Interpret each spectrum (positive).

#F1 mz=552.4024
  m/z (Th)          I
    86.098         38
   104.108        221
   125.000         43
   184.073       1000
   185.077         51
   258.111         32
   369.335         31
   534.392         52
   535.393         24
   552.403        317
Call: LPC 20:0, C28H58NO7P, [M+H]+; lysophosphatidylcholine by its class-specific fragments. Branching and the place of the chain on the backbone are not determined. RT 461 s.
Peaks:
- m/z 552.403 C28H59NO7P+ (precursor)
- m/z 534.392 C28H57NO6P+ (loss of H2O)
- m/z 125.000 C2H6O4P+
- m/z 104.108 C5H14NO+

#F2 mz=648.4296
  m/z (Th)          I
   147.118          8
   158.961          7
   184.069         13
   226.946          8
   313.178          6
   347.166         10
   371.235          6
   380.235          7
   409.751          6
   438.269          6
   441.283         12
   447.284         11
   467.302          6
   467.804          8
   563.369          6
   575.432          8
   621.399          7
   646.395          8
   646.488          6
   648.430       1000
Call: No annotation. RT 655 s.

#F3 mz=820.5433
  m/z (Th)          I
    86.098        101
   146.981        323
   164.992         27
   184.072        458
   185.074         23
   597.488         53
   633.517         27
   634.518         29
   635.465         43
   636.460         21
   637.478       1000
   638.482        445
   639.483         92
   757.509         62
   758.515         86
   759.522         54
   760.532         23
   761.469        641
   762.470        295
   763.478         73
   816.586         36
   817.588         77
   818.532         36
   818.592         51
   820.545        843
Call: Likely formula C44H80NO9P ([M+Na]+, ion C44H80NNaO9P+). (p = 0.92). RT 519 s.
Peaks:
- m/z 820.545 C44H80NNaO9P+ (precursor)
- m/z 637.478 C41H66O3P+
- m/z 146.981 C2H5NaO4P+
- m/z 86.098 C5H12N+

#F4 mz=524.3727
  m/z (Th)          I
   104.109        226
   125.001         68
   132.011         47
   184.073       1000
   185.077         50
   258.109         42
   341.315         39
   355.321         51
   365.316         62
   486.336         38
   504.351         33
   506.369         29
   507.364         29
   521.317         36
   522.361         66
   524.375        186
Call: Level 3: LPC 18:0 | C26H54NO7P | [M+H]+. Branching and the place of the chain on the backbone are not determined. RT 448 s.
Peaks:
- m/z 524.375 C26H55NO7P+ (precursor)
- m/z 355.321 C22H43O3+
- m/z 125.001 C2H6O4P+

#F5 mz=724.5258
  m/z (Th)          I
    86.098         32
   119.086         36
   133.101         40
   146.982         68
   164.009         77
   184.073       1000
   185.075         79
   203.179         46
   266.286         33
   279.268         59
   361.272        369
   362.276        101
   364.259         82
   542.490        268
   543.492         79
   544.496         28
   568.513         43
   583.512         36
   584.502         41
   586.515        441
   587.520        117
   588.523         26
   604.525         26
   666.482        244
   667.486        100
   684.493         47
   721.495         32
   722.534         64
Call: Composition C41H75NO7P+; not identified further. (p = 0.99). RT 497 s.
Peaks:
- m/z 568.513 C38H66NO2+

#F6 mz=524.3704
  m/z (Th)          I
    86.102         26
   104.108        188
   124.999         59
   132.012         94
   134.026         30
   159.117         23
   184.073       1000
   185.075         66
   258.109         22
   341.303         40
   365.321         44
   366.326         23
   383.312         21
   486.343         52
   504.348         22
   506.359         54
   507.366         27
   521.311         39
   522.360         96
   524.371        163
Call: Lipid: LPC 18:0 (C26H54NO7P, [M+H]+). Branching and the place of the chain on the backbone are not determined. RT 442 s.
Peaks:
- m/z 524.371 C26H55NO7P+ (precursor)
- m/z 365.321 C20H46O3P+
- m/z 124.999 C2H6O4P+
- m/z 104.108 C5H14NO+

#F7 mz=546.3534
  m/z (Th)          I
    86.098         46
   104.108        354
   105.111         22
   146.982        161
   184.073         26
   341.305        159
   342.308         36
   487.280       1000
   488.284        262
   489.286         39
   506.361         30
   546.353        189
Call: LPC 18:0, C26H54NO7P, [M+Na]+ (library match). RT 423 s.
Peaks:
- m/z 487.280 C23H45NaO7P+ (loss of C3H9N)
- m/z 341.305 C21H41O3+
- m/z 146.982 C2H5NaO4P+
- m/z 104.108 C5H14NO+

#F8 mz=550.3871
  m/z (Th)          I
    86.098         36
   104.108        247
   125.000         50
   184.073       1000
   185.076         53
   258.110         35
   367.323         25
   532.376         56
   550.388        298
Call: [M+H]+ of LPC 20:1, C28H56NO7P (rule-based lipid annotation). RT 430 s.
Peaks:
- m/z 550.388 C28H57NO7P+ (precursor)
- m/z 532.376 C28H55NO6P+ (loss of H2O)
- m/z 125.000 C2H6O4P+
- m/z 104.108 C5H14NO+

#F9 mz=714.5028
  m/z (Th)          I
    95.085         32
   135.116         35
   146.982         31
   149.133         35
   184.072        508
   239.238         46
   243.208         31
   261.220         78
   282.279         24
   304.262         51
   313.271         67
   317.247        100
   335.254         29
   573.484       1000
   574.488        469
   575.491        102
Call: Composition C39H73NO8P+; not identified further. Likely class: Glycerophospholipids. (p = 1.00). RT 536 s.
Peaks:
- m/z 317.247 C21H33O2+
- m/z 239.238 C16H31O+

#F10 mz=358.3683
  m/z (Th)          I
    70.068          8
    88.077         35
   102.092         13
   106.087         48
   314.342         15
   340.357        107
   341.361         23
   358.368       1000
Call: Composition C22H48NO2+; not identified further. (p = 1.00). RT 425 s.
Peaks:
- m/z 358.368 C22H48NO2+ (precursor)
- m/z 340.357 C22H46NO+ (loss of H2O)
- m/z 314.342 C20H44NO+ (loss of C2H4O)

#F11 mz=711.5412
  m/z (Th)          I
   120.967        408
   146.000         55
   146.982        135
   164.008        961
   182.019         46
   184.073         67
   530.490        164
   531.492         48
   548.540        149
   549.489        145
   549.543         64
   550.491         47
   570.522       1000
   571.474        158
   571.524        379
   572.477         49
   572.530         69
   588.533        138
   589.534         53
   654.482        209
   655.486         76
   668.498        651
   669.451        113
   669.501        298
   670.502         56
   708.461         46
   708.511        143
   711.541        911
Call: Composition C38H77N2NaO6P+; not identified further. (p = 0.92). RT 729 s.
Peaks:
- m/z 711.541 C38H77N2NaO6P+ (precursor)
- m/z 668.498 C36H72NNaO6P+ (loss of C2H5N)
- m/z 588.533 C36H71NNaO3+
- m/z 570.522 C36H69NNaO2+
- m/z 182.019 C2H10NNaO5P+
- m/z 164.008 C2H8NNaO4P+

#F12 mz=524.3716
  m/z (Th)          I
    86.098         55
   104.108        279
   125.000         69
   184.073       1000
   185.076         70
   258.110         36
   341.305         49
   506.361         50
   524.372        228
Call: Lipid: LPC 18:0 (C26H54NO7P, [M+H]+). RT 423 s.
Peaks:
- m/z 524.372 C26H55NO7P+ (precursor)
- m/z 506.361 C26H53NO6P+ (loss of H2O)
- m/z 341.305 C21H41O3+
- m/z 125.000 C2H6O4P+
- m/z 104.108 C5H14NO+

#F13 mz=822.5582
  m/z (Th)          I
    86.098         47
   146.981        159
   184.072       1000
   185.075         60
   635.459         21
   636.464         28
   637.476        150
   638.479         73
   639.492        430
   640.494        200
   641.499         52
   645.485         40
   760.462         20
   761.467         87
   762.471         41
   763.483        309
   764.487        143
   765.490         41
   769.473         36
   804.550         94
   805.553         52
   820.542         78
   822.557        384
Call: No confident match or formula. RT 534 s.

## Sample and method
Source given for the study: Mus musculus
Acquired on: impact
Preparation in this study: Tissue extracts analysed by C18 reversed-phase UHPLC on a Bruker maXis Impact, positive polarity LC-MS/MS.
Method: C18 RP-UHPLC positive maXis Impact
